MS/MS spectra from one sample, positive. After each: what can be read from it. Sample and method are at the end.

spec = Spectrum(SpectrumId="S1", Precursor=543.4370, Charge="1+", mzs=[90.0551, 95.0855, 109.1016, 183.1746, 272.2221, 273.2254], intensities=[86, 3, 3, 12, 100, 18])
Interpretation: Ion formula C30H59N2O6+; adduct and structure open. Class: Carboxylic acids and derivatives. Confidence 0.99. It comes off at 374 s.
Peaks: 90.0551 = C3H8NO2+; 183.1746 = C12H23O+; 272.2221 = C15H30NO3+

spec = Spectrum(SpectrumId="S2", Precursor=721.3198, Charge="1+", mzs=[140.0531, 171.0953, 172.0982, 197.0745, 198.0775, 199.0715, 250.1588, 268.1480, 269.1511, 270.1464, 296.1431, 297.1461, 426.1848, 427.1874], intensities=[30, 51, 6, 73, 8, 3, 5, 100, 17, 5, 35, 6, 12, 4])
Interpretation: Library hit: Ritonavir; C37H48N6O5S2; [M+H]+; CC(C)c1nc(CN(C)C(=O)NC(C(=O)NC(Cc2ccccc2)CC(O)C(Cc2ccccc2)NC(=O)OCc2cncs2)C(C)C)cs1. Class: Carboxylic acids and derivatives. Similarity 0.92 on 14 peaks. It comes off at 362 s.
Peaks: 140.0531 = C7H10NS+ from *Cc1csc(C(C)C)n1; 171.0953 = C8H15N2S+ from *N(C)Cc1csc(C(C)C)n1; 197.0745 = C9H13N2OS+ from *C(=O)N(C)Cc1csc(C(C)C)n1; 268.1480 = C13H22N3OS+ from *C(NC(=O)N(C)Cc1csc(C(C)C)n1)C(C)C

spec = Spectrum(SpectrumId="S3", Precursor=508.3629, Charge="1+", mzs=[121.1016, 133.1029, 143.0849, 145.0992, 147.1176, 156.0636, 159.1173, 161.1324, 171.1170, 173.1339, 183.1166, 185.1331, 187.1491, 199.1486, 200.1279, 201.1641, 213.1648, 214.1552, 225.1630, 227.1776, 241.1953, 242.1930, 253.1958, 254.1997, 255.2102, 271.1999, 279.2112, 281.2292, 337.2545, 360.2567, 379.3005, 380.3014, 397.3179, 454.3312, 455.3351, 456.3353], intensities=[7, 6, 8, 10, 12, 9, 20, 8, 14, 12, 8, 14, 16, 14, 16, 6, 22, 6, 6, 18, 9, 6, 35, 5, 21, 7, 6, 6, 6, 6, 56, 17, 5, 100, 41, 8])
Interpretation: Ion C29H50NO6+, likely [M+H]+ of C29H49NO6; structure open. Class: Steroids and steroid derivatives. Confidence 0.96. It comes off at 326 s.
Structure candidates for C29H49NO6 [M+H]+, most likely first: CC(CCCC(C)C1CCC2C3C(O)CC4CC(O)CCC4(C)C3CC(O)C12C)C(=O)NCC(=O)O (in silico): 16%; other: 84%
Peaks: 121.1016 = C9H13+; 143.0849 = C11H11+; 147.1176 = C11H15+; 159.1173 = C12H15+; 161.1324 = C12H17+; 171.1170 = C13H15+; 183.1166 = C14H15+; 185.1331 = C14H17+; 187.1491 = C14H19+; 199.1486 = C15H19+; 200.1279 = C10H18NO3+; 201.1641 = C15H21+; 213.1648 = C16H21+; 225.1630 = C17H21+; 241.1953 = C18H25+; 253.1958 = C19H25+; 255.2102 = C19H27+; 279.2112 = C21H27+; 379.3005 = C27H39O+; 454.3312 = C29H44NO3+

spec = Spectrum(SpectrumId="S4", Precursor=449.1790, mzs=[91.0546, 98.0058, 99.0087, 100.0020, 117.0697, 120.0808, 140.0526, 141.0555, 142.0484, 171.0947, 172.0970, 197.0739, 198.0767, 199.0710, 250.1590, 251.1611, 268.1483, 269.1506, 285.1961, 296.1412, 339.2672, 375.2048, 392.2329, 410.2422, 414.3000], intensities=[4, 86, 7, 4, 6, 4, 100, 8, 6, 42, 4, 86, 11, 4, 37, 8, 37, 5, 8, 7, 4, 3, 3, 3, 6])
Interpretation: Not annotated. It comes off at 319 s.

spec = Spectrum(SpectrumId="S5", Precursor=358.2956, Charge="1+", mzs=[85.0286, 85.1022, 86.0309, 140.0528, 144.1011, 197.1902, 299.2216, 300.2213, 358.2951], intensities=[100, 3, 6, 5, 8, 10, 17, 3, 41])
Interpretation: Level 3: CAR 13:0 | C20H39NO4 | [M+H]+. It comes off at 340 s.
Peaks: 85.0286 = C4H5O2+; 144.1011 = C7H14NO2+; 197.1902 = C13H25O+; 299.2216 = C17H31O4+; 358.2951 = C20H40NO4+ precursor

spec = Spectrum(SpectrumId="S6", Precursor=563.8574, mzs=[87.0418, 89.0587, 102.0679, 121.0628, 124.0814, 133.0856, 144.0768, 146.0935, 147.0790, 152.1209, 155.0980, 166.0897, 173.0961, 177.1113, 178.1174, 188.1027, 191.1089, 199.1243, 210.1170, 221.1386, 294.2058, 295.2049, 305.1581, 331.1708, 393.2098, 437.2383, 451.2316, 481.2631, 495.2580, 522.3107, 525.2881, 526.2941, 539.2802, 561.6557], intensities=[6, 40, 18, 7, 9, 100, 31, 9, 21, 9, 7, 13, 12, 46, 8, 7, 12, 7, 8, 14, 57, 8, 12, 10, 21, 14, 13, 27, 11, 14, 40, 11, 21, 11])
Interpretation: No confident match or formula. It comes off at 372 s.

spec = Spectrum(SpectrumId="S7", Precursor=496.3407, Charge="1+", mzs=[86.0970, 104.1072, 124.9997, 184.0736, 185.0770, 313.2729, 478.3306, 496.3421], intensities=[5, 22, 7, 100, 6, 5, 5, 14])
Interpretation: Lipid: LPC 16:0 (C24H50NO7P, [M+H]+). The spectrum gives chain length, not branching or attachment site. It comes off at 391 s.
Peaks: 86.0970 = C5H12N+; 104.1072 = C5H14NO+; 124.9997 = C2H6O4P+; 184.0736 = C5H15NO4P+; 313.2729 = C19H37O3+; 478.3306 = C24H49NO6P+; 496.3421 = C24H51NO7P+ precursor

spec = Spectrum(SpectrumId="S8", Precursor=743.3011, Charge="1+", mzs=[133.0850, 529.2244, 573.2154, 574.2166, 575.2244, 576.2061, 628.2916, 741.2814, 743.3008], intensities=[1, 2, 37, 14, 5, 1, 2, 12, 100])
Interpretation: [M+Na]+, C37H48N6O5S2, CC(C)c1nc(CN(C)C(=O)NC(C(=O)NC(Cc2ccccc2)CC(O)C(Cc2ccccc2)NC(=O)OCc2cncs2)C(C)C)cs1, Ritonavir [level 2]. Compound class: Carboxylic acids and derivatives. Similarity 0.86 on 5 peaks. It comes off at 363 s.

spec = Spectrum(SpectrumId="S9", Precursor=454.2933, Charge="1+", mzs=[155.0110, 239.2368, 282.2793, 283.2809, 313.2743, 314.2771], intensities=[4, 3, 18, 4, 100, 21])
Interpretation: LPE 16:0, C21H44NO7P, [M+H]+; lysophosphatidylethanolamine by its class-specific fragments. It comes off at 382 s.
Peaks: 282.2793 = C18H36NO+; 313.2743 = C19H37O3+

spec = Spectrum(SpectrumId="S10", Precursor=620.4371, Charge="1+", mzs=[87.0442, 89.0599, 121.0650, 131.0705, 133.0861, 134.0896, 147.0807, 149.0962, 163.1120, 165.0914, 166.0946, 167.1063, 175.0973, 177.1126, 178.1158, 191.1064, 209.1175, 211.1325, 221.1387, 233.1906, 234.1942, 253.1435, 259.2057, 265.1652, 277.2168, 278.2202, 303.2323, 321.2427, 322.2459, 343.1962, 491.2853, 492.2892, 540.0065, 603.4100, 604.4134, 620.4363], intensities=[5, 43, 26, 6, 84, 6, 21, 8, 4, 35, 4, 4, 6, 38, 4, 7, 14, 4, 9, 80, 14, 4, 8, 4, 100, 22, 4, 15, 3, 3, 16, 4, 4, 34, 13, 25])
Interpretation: Ion C32H62NO10+, likely [M+NH4]+ of C32H58O10; structure open. Class: Benzene and substituted derivatives. Confidence 0.97. It comes off at 396 s.
Structure candidates for C32H58O10 [M+NH4]+, most likely first: Igepal CA, CC(C)(C)CC(C)(C)c1ccc(OCCOCCOCCOCCOCCOCCOCCOCCOCCO)cc1: 44%; CCCCCCCCc1ccc(OCCOCCOCCOCCOCCOCCOCCOCCOCCO)cc1: 14%; other: 42%
Peaks: 87.0442 = C4H7O2+; 89.0599 = C4H9O2+; 121.0650 = C8H9O+; 131.0705 = C6H11O3+; 133.0861 = C6H13O3+; 147.0807 = C10H11O+; 149.0962 = C10H13O+; 163.1120 = C11H15O+; 165.0914 = C10H13O2+; 167.1063 = C10H15O2+; 175.0973 = C8H15O4+; 177.1126 = C8H17O4+; 191.1064 = C12H15O2+; 209.1175 = C12H17O3+; 221.1387 = C10H21O5+; 233.1906 = C16H25O+; 259.2057 = C18H27O+; 265.1652 = C12H25O6+; 277.2168 = C18H29O2+; 321.2427 = C20H33O3+; 491.2853 = C24H43O10+; 603.4100 = C32H59O10+; 620.4363 = C32H62NO10+ precursor

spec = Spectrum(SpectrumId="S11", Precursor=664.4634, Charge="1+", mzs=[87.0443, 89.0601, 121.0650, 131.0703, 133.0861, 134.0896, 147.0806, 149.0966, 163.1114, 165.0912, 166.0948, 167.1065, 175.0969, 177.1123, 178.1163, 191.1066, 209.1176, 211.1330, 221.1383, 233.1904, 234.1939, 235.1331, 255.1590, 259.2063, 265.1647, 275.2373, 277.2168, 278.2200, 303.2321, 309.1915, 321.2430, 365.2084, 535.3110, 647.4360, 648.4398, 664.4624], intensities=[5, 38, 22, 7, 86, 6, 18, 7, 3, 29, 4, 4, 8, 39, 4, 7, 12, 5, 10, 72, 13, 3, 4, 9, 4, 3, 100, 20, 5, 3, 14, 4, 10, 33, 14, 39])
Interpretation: Ion C34H66NO11+, likely [M+NH4]+ of C34H62O11; structure open. Confidence 0.95. It comes off at 396 s.
Structure candidates for C34H62O11 [M+NH4]+, most likely first: Oxtoxynol-10, CC(C)(C)CC(C)(C)c1ccc(OCCOCCOCCOCCOCCOCCOCCOCCOCCOCCO)cc1: 47%; CCCCCCCCc1ccc(OCCOCCOCCOCCOCCOCCOCCOCCOCCOCCO)cc1: 9%; CCCCCC(C)(C)c1ccc(OCCOCCOCCOCCOCCOCCOCCOCCOCCOCCO)cc1: 3%; other: 41%
Peaks: 87.0443 = C4H7O2+; 89.0601 = C4H9O2+; 121.0650 = C8H9O+; 131.0703 = C6H11O3+; 133.0861 = C6H13O3+; 147.0806 = C10H11O+; 149.0966 = C10H13O+; 165.0912 = C10H13O2+; 167.1065 = C10H15O2+; 175.0969 = C8H15O4+; 177.1123 = C8H17O4+; 191.1066 = C12H15O2+; 209.1176 = C12H17O3+; 211.1330 = C12H19O3+; 221.1383 = C10H21O5+; 233.1904 = C16H25O+; 259.2063 = C18H27O+; 265.1647 = C12H25O6+; 277.2168 = C18H29O2+; 303.2321 = C20H31O2+; 321.2430 = C20H33O3+; 535.3110 = C26H47O11+; 647.4360 = C34H63O11+; 664.4624 = C34H66NO11+ precursor

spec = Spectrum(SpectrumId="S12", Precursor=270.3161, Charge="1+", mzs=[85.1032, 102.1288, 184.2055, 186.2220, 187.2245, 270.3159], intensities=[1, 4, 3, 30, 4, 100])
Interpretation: Ion formula C18H40N+; adduct and structure open. Class: Organonitrogen compounds. Confidence 1.00. It comes off at 357 s.
Peaks: 102.1288 = C6H16N+; 184.2055 = C12H26N+; 186.2220 = C12H28N+; 270.3159 = C18H40N+ precursor

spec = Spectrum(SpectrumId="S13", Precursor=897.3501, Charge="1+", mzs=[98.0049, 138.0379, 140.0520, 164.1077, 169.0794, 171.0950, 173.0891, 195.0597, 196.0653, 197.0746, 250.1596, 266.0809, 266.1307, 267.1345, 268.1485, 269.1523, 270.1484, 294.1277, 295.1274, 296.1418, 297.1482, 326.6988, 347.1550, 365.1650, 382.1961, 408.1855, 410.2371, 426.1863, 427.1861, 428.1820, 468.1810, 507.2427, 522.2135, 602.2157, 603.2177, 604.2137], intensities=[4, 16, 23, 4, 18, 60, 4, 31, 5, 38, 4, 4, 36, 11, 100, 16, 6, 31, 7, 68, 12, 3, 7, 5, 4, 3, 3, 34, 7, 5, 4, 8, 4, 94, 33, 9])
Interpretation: Ion C43H57N6O11S2+, likely [M+H]+ of C43H56N6O11S2; structure open. Class: Carboxylic acids and derivatives. Confidence 0.83. It comes off at 321 s.
Structure candidates for C43H56N6O11S2 [M+H]+, most likely first: CC(C)c1nc(CN(C)C(=O)NC(C(=O)NC(Cc2ccccc2)CC(OC2OC(C(=O)O)C(O)C(O)C2O)C(Cc2ccccc2)NC(=O)OCc2cncs2)C(C)C)cs1: 43%; CC(C)c1nc(CN(C)C(=O)NC(C(=O)NC(Cc2ccccc2)C(CC(Cc2ccccc2)NC(=O)OCc2cncs2)OC2OC(C(=O)O)C(O)C(O)C2O)C(C)C)cs1 (in silico): 8%; other: 49%
Peaks: 138.0379 = C7H8NS+; 140.0520 = C7H10NS+; 169.0794 = C8H13N2S+; 171.0950 = C8H15N2S+; 195.0597 = C9H11N2OS+; 197.0746 = C9H13N2OS+

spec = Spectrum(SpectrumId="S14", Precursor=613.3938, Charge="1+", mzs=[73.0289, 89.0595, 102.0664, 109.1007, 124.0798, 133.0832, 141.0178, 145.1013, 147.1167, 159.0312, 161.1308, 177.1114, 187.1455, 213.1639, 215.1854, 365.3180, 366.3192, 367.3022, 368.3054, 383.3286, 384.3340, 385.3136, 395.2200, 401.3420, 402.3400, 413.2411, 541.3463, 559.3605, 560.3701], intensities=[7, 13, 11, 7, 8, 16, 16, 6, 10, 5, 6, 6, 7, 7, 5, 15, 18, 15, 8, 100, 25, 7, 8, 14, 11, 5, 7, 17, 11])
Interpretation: Ion C33H57O10+, likely [M+H]+ of C33H56O10; structure open. Class: Steroids and steroid derivatives. Confidence 0.92. It comes off at 324 s.
Structure candidates for C33H56O10 [M+H]+, most likely first: cholestane-3,7,12,25-tetrol-3-glucuronide, CC(CCCC(C)(C)O)C1CCC2C3C(O)CC4CC(OC5OC(C(=O)O)C(O)C(O)C5O)CCC4(C)C3CC(O)C12C: 30%; CC(C)CC(CC(C)C1CCC2C3C(O)CC4CC(O)CCC4(C)C3CC(O)C12C)OC1OC(C(=O)O)C(O)C(O)C1O: 4%; other: 66%
Peaks: 73.0289 = C3H5O2+; 89.0595 = C4H9O2+; 109.1007 = C8H13+; 141.0178 = C6H5O4+; 145.1013 = C11H13+; 147.1167 = C11H15+; 177.1114 = C8H17O4+; 213.1639 = C16H21+; 383.3286 = C27H43O+; 401.3420 = C27H45O2+; 413.2411 = C18H37O10+; 559.3605 = C33H51O7+; 560.3701 = C33H52O7+•

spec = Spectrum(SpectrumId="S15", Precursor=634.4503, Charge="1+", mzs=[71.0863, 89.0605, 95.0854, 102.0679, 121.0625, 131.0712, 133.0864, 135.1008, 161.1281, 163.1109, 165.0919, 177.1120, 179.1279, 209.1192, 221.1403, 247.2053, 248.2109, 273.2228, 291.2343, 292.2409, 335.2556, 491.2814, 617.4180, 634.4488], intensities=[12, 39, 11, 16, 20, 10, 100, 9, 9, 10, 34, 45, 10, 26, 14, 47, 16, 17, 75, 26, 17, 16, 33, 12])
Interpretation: Ion formula C33H64NO10+; adduct and structure open. Class: Phenol ethers. Confidence 1.00. It comes off at 417 s.
Peaks: 71.0863 = C5H11+; 89.0605 = C4H9O2+; 95.0854 = C7H11+; 131.0712 = C6H11O3+; 133.0864 = C6H13O3+; 135.1008 = C6H15O3+; 163.1109 = C11H15O+; 165.0919 = C10H13O2+; 177.1120 = C8H17O4+; 179.1279 = C8H19O4+; 209.1192 = C15H15N+•; 221.1403 = C13H19NO2+•; 247.2053 = C17H27O+; 273.2228 = C19H29O+; 292.2409 = C19H32O2+•; 634.4488 = C33H64NO10+ precursor

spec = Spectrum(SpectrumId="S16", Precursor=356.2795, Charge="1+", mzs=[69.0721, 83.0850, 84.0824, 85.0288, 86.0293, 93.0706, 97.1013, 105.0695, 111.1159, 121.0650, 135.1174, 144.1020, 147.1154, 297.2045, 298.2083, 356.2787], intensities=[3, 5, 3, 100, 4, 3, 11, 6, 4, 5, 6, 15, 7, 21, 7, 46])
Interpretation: Lipid: CAR 13:1 (C20H37NO4, [M+H]+). It comes off at 327 s.
Peaks: 83.0850 = C6H11+; 85.0288 = C4H5O2+; 97.1013 = C7H13+; 105.0695 = C8H9+; 121.0650 = C8H9O+; 135.1174 = C10H15+; 144.1020 = C7H14NO2+; 297.2045 = C17H29O4+; 356.2787 = C20H38NO4+ precursor

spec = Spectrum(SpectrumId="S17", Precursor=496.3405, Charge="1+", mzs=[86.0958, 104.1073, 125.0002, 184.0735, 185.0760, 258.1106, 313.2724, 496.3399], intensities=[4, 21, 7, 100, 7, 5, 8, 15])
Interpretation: Fragments are those of a lysophosphatidylcholine. Mass fits LPC 16:0, C24H50NO7P, as [M+H]+. It comes off at 390 s.
Peaks: 86.0958 = C5H12N+; 104.1073 = C5H14NO+; 125.0002 = C2H6O4P+; 184.0735 = C5H15NO4P+; 258.1106 = C8H21NO6P+; 313.2724 = C19H37O3+; 496.3399 = C24H51NO7P+ precursor

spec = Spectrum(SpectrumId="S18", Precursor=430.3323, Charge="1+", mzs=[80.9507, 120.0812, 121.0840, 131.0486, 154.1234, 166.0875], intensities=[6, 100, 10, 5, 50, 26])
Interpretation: Ion C27H44NO3+, likely [M+H]+ of C27H43NO3; structure open. Class: Carboxylic acids and derivatives. Confidence 0.96. It comes off at 496 s.
Peaks: 120.0812 = C8H10N+; 131.0486 = C9H7O+; 154.1234 = C9H16NO+; 166.0875 = C9H12NO2+

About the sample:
Sample origin: Homo sapiens
Acquired on: maXis
Preparation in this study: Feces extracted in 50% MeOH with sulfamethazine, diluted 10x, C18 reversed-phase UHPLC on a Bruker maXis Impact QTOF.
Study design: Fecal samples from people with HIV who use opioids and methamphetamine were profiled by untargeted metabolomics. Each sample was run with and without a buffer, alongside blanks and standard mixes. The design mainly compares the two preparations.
This injection: extract: 50% methanol; material: feces; method: C18 RP-UHPLC, Bruker maXis Impact; clinical group: HIV infection with opioid and methamphetamine addiction; treatment: with buffer
Data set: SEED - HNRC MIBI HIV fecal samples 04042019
